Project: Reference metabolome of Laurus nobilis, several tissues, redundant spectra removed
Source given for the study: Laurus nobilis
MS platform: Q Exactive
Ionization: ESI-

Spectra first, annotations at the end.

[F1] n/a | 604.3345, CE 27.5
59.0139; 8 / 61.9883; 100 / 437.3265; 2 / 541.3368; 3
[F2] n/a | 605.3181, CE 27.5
59.0138; 31 C2H3O2- / 60.9930; 3 / 61.9883; 66 / 71.0139; 42 C3H3O2- / 73.0295; 16 C3H5O2- / 83.0139; 12 C4H3O2- / 85.0296; 21 C4H5O2- / 87.0088; 2 / 88.9881; 17 C2HO4- / 89.0245; 11 C3H5O3- / 95.0139; 3 / 97.0295; 4 / 99.0090; 6 C4H3O3- / 101.0245; 32 C4H5O3- / 103.0401; 3 / 109.0296; 3 / 113.0246; 15 C5H5O3- / 125.0245; 6 C6H5O3- / 143.0347; 3 / 159.0298; 3 / 161.0458; 17 C6H9O5- / 163.0615; 5 C6H11O5- / 285.0388; 3 / 289.0703; 2 / 399.2389; 25 C21H35O7- / 527.2864; 6 C27H43O10- loss of C2H6O3 / 545.2969; 100 C27H45O11- loss of C2H4O2 / 546.2999; 14
[F3] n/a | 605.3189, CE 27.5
55.0188; 3 / 57.0345; 3 / 59.0139; 38 C2H3O2- / 61.9883; 47 / 71.0139; 40 C3H3O2- / 72.9932; 3 / 73.0295; 17 C3H5O2- / 83.0139; 12 C4H3O2- / 85.0295; 19 C4H5O2- / 87.0088; 4 / 88.9883; 2 / 89.0247; 7 C3H5O3- / 95.0140; 2 / 97.0296; 2 / 99.0090; 5 C4H3O3- / 101.0246; 32 C4H5O3- / 103.0403; 3 / 113.0247; 16 C5H5O3- / 125.0247; 4 / 159.0303; 4 / 161.0457; 15 C6H9O5- / 163.0615; 3 / 399.2389; 29 C21H35O7- / 400.2432; 3 / 545.2972; 100 C27H45O11- loss of C2H4O2 / 546.3011; 13
[F4] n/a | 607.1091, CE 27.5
57.0345; 21 C3H5O- / 71.0139; 23 C3H3O2- / 83.0141; 20 C4H3O2- / 125.0246; 95 C6H5O3- / 137.0245; 69 C7H5O3- / 164.0117; 25 / 165.0196; 24 C8H5O4- / 167.0352; 53 C8H7O4- / 177.0198; 28 C9H5O4- / 179.0352; 47 C9H7O4- / 227.0350; 26 C13H7O4- / 255.0306; 21 / 257.0455; 24 C14H9O5- / 259.0248; 73 C13H7O6- / 260.0321; 37 / 273.0403; 32 C14H9O6- / 283.0247; 22 / 297.0400; 36 / 301.0352; 21 C15H9O7- / 306.0765; 23 / 313.0349; 43 / 315.0509; 57 C16H11O7- / 343.0460; 47 C17H11O8- / 355.0454; 37 / 439.0666; 38 / 469.0779; 100 C23H17O11- / 481.0774; 58 / 607.1073; 55 precursor
[F5] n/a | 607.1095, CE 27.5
59.0138; 63 C2H3O2- / 71.0137; 15 C3H3O2- / 125.0246; 52 C6H5O3- / 137.0245; 18 C7H5O3- / 177.0189; 18 C9H5O4- / 227.0343; 16 / 255.0300; 16 / 259.0245; 51 C13H7O6- / 260.0315; 27 / 273.0395; 21 / 287.0196; 16 / 297.0396; 47 / 298.0482; 26 C16H10O6-• / 299.0199; 15 / 308.0324; 57 / 309.0383; 18 / 313.0357; 27 C16H9O7- / 315.0508; 65 C16H11O7- / 323.0560; 100 C18H11O6- / 337.0358; 16 / 343.0464; 33 C17H11O8- / 353.0666; 18 C19H13O7- / 355.0456; 37 / 371.0790; 19 C19H15O8- / 443.0980; 78 / 463.0681; 18 C24H15O10- / 469.0768; 48 / 481.0773; 68
[F6] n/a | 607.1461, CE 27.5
83.0140; 11 C4H3O2- / 88.9881; 9 C2HO4- / 109.0295; 46 C6H5O2- / 123.0451; 15 C7H7O2- / 125.0245; 90 C6H5O3- / 137.0244; 86 C7H5O3- / 139.0403; 29 C7H7O3- / 149.0245; 42 C8H5O3- / 151.0401; 24 C8H7O3- / 164.0113; 9 / 165.0192; 19 C8H5O4- / 167.0349; 28 C8H7O4- / 177.0194; 19 C9H5O4- / 179.0351; 26 C9H7O4- / 191.0340; 12 / 203.0719; 10 C12H11O3- / 215.0716; 22 C13H11O3- / 219.0670; 11 C12H11O4- / 231.0659; 35 C13H11O4- / 245.0821; 14 C14H13O4- / 273.0771; 24 C15H13O5- / 289.0718; 65 C15H13O6- / 301.0715; 53 / 305.0665; 100 C15H13O7- / 317.0665; 66 C16H13O7- / 439.1070; 16 / 455.0984; 16 C23H19O10- / 607.1461; 29 precursor
[F7] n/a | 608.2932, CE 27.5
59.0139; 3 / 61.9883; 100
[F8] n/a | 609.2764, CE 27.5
57.0345; 5 C3H5O- / 59.0138; 31 C2H3O2- / 61.9883; 24 / 71.0138; 44 C3H3O2- / 73.0294; 8 C3H5O2- / 83.0138; 7 C4H3O2- / 85.0296; 15 C4H5O2- / 87.0088; 5 C3H3O3- / 89.0245; 23 C3H5O3- / 99.0088; 5 C4H3O3- / 101.0245; 29 C4H5O3- / 109.0297; 3 / 113.0247; 16 C5H5O3- / 119.0352; 10 C4H7O4- / 125.0245; 16 C6H5O3- / 137.0245; 4 / 138.0684; 4 / 151.0396; 4 / 153.0922; 19 C9H13O2- / 161.0457; 13 C6H9O5- / 167.0346; 7 C8H7O4- / 179.0555; 6 / 225.1495; 29 C13H21O3- / 301.0353; 4 C15H9O7- / 323.0970; 6 / 387.2028; 23 C19H31O8- / 549.2553; 100 C25H41O13- loss of C2H4O2 / 550.2599; 14
[F9] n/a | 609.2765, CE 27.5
57.0345; 5 C3H5O- / 59.0138; 58 C2H3O2- / 61.9883; 37 / 71.0138; 62 C3H3O2- / 72.9931; 6 C2HO3- / 73.0294; 12 C3H5O2- / 83.0138; 6 C4H3O2- / 85.0295; 22 C4H5O2- / 89.0245; 52 C3H5O3- / 95.0139; 6 C5H3O2- / 101.0245; 38 C4H5O3- / 113.0245; 30 C5H5O3- / 119.0350; 23 C4H7O4- / 125.0244; 13 C6H5O3- / 137.0243; 5 C7H5O3- / 143.0347; 6 C6H7O4- / 161.0456; 16 C6H9O5- / 179.0561; 30 C6H11O6- / 271.0248; 6 / 299.0192; 9 / 300.0275; 5 / 301.0355; 9 C15H9O7- / 313.0351; 6 / 327.0521; 10 C17H11O7- / 387.2023; 14 C19H31O8- / 447.0913; 8 / 549.2551; 100 C25H41O13- loss of C2H4O2 / 550.2570; 13
[F10] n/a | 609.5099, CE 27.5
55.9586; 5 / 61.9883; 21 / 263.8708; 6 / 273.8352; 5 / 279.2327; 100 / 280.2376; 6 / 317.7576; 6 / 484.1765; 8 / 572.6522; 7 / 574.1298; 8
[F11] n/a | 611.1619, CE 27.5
59.0138; 28 C2H3O2- / 60.9931; 16 CHO3- / 61.9883; 30 / 71.0138; 4 C3H3O2- / 88.9881; 100 C2HO4- / 89.0245; 17 C3H5O3- / 123.0455; 3 / 137.0245; 2 / 149.0247; 2 / 150.0322; 2 / 165.0558; 2 / 179.1080; 6 C11H15O2- / 195.0670; 4 / 225.1132; 2 / 341.1401; 3
[F12] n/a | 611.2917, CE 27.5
59.0138; 100 C2H3O2- / 61.9883; 6 / 71.0138; 40 C3H3O2- / 73.0295; 10 C3H5O2- / 83.0140; 6 C4H3O2- / 85.0295; 15 C4H5O2- / 89.0245; 19 C3H5O3- / 95.0139; 4 / 99.0089; 4 C4H3O3- / 101.0244; 26 C4H5O3- / 113.0245; 16 C5H5O3- / 119.0351; 9 / 121.0296; 4 / 123.0452; 5 / 125.0244; 8 / 143.0350; 4 C6H7O4- / 151.0406; 3 / 161.0455; 23 C6H9O5- / 167.0353; 4 / 179.0559; 6 / 209.0462; 10 / 227.1652; 3 C13H23O3- / 239.0556; 7 / 371.0775; 5 / 389.2177; 24 / 401.0851; 4 / 551.2709; 66 C25H43O13- loss of C2H4O2 / 552.2720; 8
[F13] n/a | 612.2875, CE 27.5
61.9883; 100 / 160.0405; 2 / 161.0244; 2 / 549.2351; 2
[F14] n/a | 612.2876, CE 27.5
61.9883; 100 / 160.0406; 4 C9H6NO2- / 161.0247; 2 / 549.2311; 2
[F15] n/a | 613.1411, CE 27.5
59.0138; 4 C2H3O2- / 61.9883; 15 / 69.0345; 2 / 71.0139; 5 C3H3O2- / 73.0296; 2 / 85.0295; 5 C4H5O2- / 89.0245; 3 / 95.0138; 3 C5H3O2- / 101.0244; 4 C4H5O3- / 108.0218; 65 C6H4O2-• / 109.0297; 37 C6H5O2- / 113.0244; 3 C5H5O3- / 121.0296; 4 C7H5O2- / 123.0089; 2 / 125.0246; 4 C6H5O3- / 149.0455; 2 / 151.0400; 2 / 152.0116; 69 C7H4O4-• / 153.0195; 56 C7H5O4- / 163.0404; 2 / 165.0193; 3 C8H5O4- / 195.0293; 2 / 297.0618; 4 C13H13O8- / 315.0723; 37 C13H15O9- / 316.0751; 3 / 451.0882; 10 C20H19O12- / 553.2852; 7 / 613.1404; 100 precursor
[F16] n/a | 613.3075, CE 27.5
55.0188; 3 / 59.0138; 22 C2H3O2- / 61.9883; 6 / 71.0138; 22 C3H3O2- / 73.0295; 9 C3H5O2- / 83.0138; 4 C4H3O2- / 85.0295; 12 C4H5O2- / 87.0086; 2 / 89.0245; 5 C3H5O3- / 95.0139; 3 / 99.0087; 4 / 101.0245; 23 C4H5O3- / 111.0088; 2 / 113.0245; 11 C5H5O3- / 159.0301; 3 / 161.0457; 9 C6H9O5- / 391.2340; 11 C19H35O8- / 553.2864; 100 C25H45O13- loss of C2H4O2 / 554.2900; 12
[F17] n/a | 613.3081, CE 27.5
57.0344; 3 / 59.0138; 30 C2H3O2- / 61.9883; 79 / 71.0139; 30 C3H3O2- / 73.0295; 9 C3H5O2- / 83.0139; 5 C4H3O2- / 85.0296; 14 C4H5O2- / 87.0089; 3 / 88.9880; 7 C2HO4- / 89.0245; 14 C3H5O3- / 99.0089; 3 / 101.0245; 24 C4H5O3- / 108.0221; 5 / 109.0296; 4 / 111.0088; 3 / 113.0246; 14 C5H5O3- / 119.0349; 5 C4H7O4- / 121.0296; 20 C7H5O2- / 152.0115; 5 / 153.0192; 6 C7H5O4- / 161.0455; 7 C6H9O5- / 209.0454; 21 C10H9O5- / 315.0723; 3 / 347.1141; 3 / 391.2333; 10 / 407.0808; 2 / 553.2863; 100 C25H45O13- loss of C2H4O2 / 554.2881; 11
[F18] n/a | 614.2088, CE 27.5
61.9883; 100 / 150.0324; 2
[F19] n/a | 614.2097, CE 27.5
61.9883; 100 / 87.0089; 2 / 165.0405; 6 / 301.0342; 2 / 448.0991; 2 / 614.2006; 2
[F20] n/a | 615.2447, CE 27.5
59.0137; 3 / 61.9883; 22 / 122.0373; 4 / 125.0242; 3 / 137.0244; 21 C7H5O3- / 149.0244; 12 C8H5O3- / 150.0323; 31 C8H6O3-• / 151.0407; 5 C8H7O3- / 165.0193; 100 C8H5O4- / 165.0557; 31 C9H9O3- / 179.0350; 26 C9H7O4- / 180.0428; 59 C9H8O4-• / 194.0584; 8 / 195.0662; 92 C10H11O4- / 196.0698; 5 / 210.0531; 11 C10H10O5-• / 225.0768; 63 C11H13O5- / 328.1310; 5 / 329.1025; 4 / 341.1043; 5 C19H17O6- / 344.1251; 6 / 359.1498; 15 / 371.1501; 14 C21H23O6- / 389.1606; 16 C21H25O7- / 537.2209; 7 / 567.2235; 58 C31H35O10- loss of CH4O2 / 568.2269; 9 / 615.2423; 6 precursor
[F21] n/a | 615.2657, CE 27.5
58.0059; 3 / 59.0138; 100 C2H3O2- / 61.9883; 22 / 69.0344; 2 / 71.0138; 28 C3H3O2- / 72.9931; 5 C2HO3- / 73.0295; 26 C3H5O2- / 85.0296; 14 C4H5O2- / 87.0088; 9 C3H3O3- / 87.0451; 3 / 89.0245; 24 C3H5O3- / 96.9600; 2 / 101.0244; 53 C4H5O3- / 103.0401; 21 C4H7O3- / 113.0245; 3 / 115.0403; 5 C5H7O3- / 119.0351; 10 C4H7O4- / 125.0243; 3 / 127.0400; 2 / 131.0351; 6 C5H7O4- / 143.0351; 9 C6H7O4- / 145.0506; 7 C6H9O4- / 163.0612; 94 C6H11O5- / 164.0646; 2 / 183.1025; 8 C10H15O3- / 205.0717; 17 C8H13O6- / 265.0928; 8 C10H17O8- / 389.2179; 3
[F22] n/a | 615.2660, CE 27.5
58.0060; 3 / 59.0138; 75 C2H3O2- / 61.9884; 58 / 71.0139; 30 C3H3O2- / 72.9932; 7 C2HO3- / 73.0296; 26 C3H5O2- / 83.0139; 2 / 85.0296; 14 C4H5O2- / 87.0089; 8 C3H3O3- / 87.0453; 2 / 89.0245; 25 C3H5O3- / 101.0245; 51 C4H5O3- / 103.0402; 20 C4H7O3- / 113.0245; 4 C5H5O3- / 114.0562; 4 / 115.0403; 5 C5H7O3- / 119.0350; 10 C4H7O4- / 125.0243; 4 C6H5O3- / 131.0351; 9 C5H7O4- / 137.0243; 3 / 143.0351; 10 C6H7O4- / 145.0509; 7 C6H9O4- / 163.0614; 100 C6H11O5- / 164.0648; 3 / 165.0197; 2 / 183.1025; 4 / 205.0718; 15 C8H13O6- / 265.0933; 8 C10H17O8-

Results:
F1 (604.3345): No confident match or formula.
F2 (605.3181): The ion is C29H49O13-.
F3 (605.3189): The ion is C29H49O13-.
F4 (607.1091): The ion is C30H23O14-.
F5 (607.1095): The ion is C30H23O14-.
F6 (607.1461): The ion is C31H27O13-. Class: Flavonoids.
F7 (608.2932): Level 4: C27H46NO14-.
F8 (609.2764): The ion is C27H45O15-.
F9 (609.2765): The ion is C27H45O15-.
F10 (609.5099): No confident match or formula.
F11 (611.1619): The ion is C27H31O16-.
F12 (611.2917): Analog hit: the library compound | CC(O)C=CC1C(C)C(OC2OC(CO)C(O)C(O)C2O)C(O)CC1(C)C | [M+CH3COO]- | delta +162.0528 | +C6H10O5. Ion C27H47O15-, neutral C25H44O13. Treat the relationship as a lead only.
F13 (612.2875): The ion is best explained as C26H46NO15-.
F14 (612.2876): Precursor ion composition C26H46NO15-; no structure assigned.
F15 (613.1411): The ion is C26H29O17-.
F16 (613.3075): The ion is C27H49O15-.
F17 (613.3081): The ion is C27H49O15-.
F18 (614.2088): Unassigned.
F19 (614.2097): No annotation.
F20 (615.2447): The ion is C32H39O12-.
F21 (615.2657): The ion is C29H43O14-.
F22 (615.2660): The ion is C29H43O14-.
